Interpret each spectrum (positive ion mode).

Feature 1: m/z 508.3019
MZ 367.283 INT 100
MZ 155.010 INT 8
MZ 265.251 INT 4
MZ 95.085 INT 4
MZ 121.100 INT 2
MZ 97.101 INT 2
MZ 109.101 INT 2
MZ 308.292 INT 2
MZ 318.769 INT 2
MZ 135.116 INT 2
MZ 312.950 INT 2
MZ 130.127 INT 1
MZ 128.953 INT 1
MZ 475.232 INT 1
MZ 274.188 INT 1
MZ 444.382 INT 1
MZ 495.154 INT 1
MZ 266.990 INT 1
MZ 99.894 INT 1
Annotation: The ion is C24H47NO8P+. Likely class: Glycerophospholipids. Estimated probability 1.00. Observed at 1226 s.
Assigned peaks: 155.010 C3H8O5P+; 367.283 C22H39O4+ loss of C2H8NO4P

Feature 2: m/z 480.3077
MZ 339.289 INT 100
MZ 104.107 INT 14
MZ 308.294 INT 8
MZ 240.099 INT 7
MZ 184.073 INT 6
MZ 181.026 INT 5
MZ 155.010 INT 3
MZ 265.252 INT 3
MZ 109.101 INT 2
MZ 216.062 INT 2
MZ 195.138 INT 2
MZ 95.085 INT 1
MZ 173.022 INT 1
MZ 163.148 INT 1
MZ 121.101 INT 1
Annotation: The ion is C23H47NO7P+. Likely class: Glycerophospholipids. Estimated probability 1.00. Observed at 1230 s.
Assigned peaks: 104.107 C5H14NO+; 181.026 C5H10O5P+; 184.073 C5H15NO4P+; 240.099 C8H19NO5P+; 308.294 C20H38NO+ loss of C3H9O6P; 339.289 C21H39O3+ loss of C2H8NO4P

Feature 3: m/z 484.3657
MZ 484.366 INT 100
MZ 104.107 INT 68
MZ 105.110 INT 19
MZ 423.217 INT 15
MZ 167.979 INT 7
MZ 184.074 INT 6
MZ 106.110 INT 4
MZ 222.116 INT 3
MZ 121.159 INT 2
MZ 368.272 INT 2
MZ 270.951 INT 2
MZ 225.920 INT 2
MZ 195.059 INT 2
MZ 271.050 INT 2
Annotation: Unassigned. Observed at 1291 s.

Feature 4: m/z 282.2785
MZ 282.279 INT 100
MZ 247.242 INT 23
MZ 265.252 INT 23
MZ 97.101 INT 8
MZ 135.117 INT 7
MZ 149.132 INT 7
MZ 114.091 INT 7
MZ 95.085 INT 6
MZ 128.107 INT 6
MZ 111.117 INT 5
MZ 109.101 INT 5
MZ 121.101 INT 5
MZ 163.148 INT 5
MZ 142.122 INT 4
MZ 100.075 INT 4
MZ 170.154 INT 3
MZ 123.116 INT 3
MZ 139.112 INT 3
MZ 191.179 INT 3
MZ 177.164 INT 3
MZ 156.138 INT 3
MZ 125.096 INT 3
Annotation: Lipid FA 18:1 amide (C18H35NO, [M+H]+), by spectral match. Double-bond position and branching are not determined. Belongs to fatty acid amide. Observed at 1284 s.
Assigned peaks: 95.085 C7H11+ loss of C11H25NO; 97.101 C7H13+ loss of C11H23NO; 100.075 C5H10NO+ loss of C13H26; 109.101 C8H13+ loss of C10H23NO; 111.117 C8H15+ loss of C10H21NO; 114.091 C6H12NO+ loss of C12H24; 121.101 C9H13+ loss of C9H23NO; 123.116 C9H15+ loss of C9H21NO; 125.096 C8H13O+ loss of C10H23N; 128.107 C7H14NO+ loss of C11H22; 135.117 C10H15+ loss of C8H21NO; 139.112 C9H15O+ loss of C9H21N; 142.122 C8H16NO+ loss of C10H20; 149.132 C11H17+ loss of C7H19NO; 156.138 C9H18NO+ loss of C9H18; 170.154 C10H20NO+ loss of C8H16; 247.242 C18H31+ loss of H2O + NH3; 265.252 C18H33O+ loss of NH3; 282.279 C18H36NO+ (precursor)

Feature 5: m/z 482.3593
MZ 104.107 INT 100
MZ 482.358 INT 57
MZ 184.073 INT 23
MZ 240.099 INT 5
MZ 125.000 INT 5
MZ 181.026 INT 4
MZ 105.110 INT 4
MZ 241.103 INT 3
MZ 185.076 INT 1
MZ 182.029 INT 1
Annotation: Lipid LPC O-16:0 (C24H52NO6P, [M+H]+), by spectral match. The spectrum gives chain length, not branching or attachment site. (ether lysophosphatidylcholine). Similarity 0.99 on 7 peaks. Observed at 1260 s.
Assigned peaks: 104.107 C5H14NO+; 125.000 C2H6O4P+; 181.026 C5H10O5P+; 184.073 C5H15NO4P+; 240.099 C8H19NO5P+; 482.358 C24H53NO6P+ (precursor)

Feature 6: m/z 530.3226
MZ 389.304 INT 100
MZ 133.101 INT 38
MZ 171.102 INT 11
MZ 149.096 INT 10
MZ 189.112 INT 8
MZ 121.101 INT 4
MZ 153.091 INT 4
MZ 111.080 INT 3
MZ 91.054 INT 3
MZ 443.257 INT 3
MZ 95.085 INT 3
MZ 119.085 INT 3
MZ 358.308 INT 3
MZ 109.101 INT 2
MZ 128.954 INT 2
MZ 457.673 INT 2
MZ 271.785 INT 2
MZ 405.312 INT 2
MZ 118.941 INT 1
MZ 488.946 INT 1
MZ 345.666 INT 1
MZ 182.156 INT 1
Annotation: Lipid: LPE 22:4 (C27H48NO7P, [M+H]+). Observed at 1201 s.
Assigned peaks: 121.101 C9H13+; 133.101 C10H13+; 149.096 C10H13O+; 171.102 C9H15O3+; 189.112 C9H17O4+; 389.304 C25H41O3+ loss of C2H8NO4P

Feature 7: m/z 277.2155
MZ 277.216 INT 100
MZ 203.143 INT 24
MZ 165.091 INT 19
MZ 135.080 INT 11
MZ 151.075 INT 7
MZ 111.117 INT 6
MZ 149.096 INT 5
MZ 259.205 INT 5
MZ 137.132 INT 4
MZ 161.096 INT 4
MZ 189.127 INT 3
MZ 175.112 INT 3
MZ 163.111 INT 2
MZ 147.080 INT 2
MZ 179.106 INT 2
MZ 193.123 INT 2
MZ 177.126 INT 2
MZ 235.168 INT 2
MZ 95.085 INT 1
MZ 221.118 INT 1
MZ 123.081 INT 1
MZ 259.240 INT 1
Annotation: The ion is C18H29O2+. Estimated probability 1.00. Observed at 1282 s.
Assigned peaks: 95.085 C7H11+ loss of C11H18O2; 111.117 C8H15+ loss of C10H14O2; 123.081 C8H11O+ loss of C10H18O; 135.080 C9H11O+ loss of C9H18O; 137.132 C10H17+ loss of C8H12O2; 147.080 C10H11O+ loss of C8H18O; 149.096 C10H13O+ loss of C8H16O; 151.075 C9H11O2+ loss of C9H18; 161.096 C11H13O+ loss of C7H16O; 163.111 C11H15O+ loss of C7H14O; 165.091 C10H13O2+ loss of C8H16; 175.112 C12H15O+ loss of C6H14O; 177.126 C12H17O+ loss of C6H12O; 179.106 C11H15O2+ loss of C7H14; 189.127 C13H17O+ loss of C5H12O; 193.123 C12H17O2+ loss of C6H12; 203.143 C14H19O+ loss of C4H10O; 235.168 C15H23O2+ loss of C3H6; 259.205 C18H27O+ loss of H2O; 277.216 C18H29O2+ (precursor)

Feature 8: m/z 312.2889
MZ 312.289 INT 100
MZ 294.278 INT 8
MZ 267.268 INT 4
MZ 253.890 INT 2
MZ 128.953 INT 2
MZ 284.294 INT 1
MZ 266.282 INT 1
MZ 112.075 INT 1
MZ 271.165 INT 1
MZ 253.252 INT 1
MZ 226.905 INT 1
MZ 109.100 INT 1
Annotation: The ion is C19H38NO2+. Estimated probability 0.97. Observed at 1300 s.
Assigned peaks: 109.100 C8H13+; 112.075 C6H10NO+; 253.252 C17H33O+ loss of C2H5NO; 267.268 C18H35O+ loss of CH3NO; 284.294 C18H38NO+ loss of CO; 294.278 C19H36NO+ loss of H2O; 312.289 C19H38NO2+ (precursor)

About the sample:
Species: Homo sapiens
Acquired on: LTQ Orbitrap Velos
Method: lipidomics, positive mode
Treatment: MERS-CoV delta35 mutant infection
Material: Calu-3 2B4 cells
Time: 0 hours
Dataset: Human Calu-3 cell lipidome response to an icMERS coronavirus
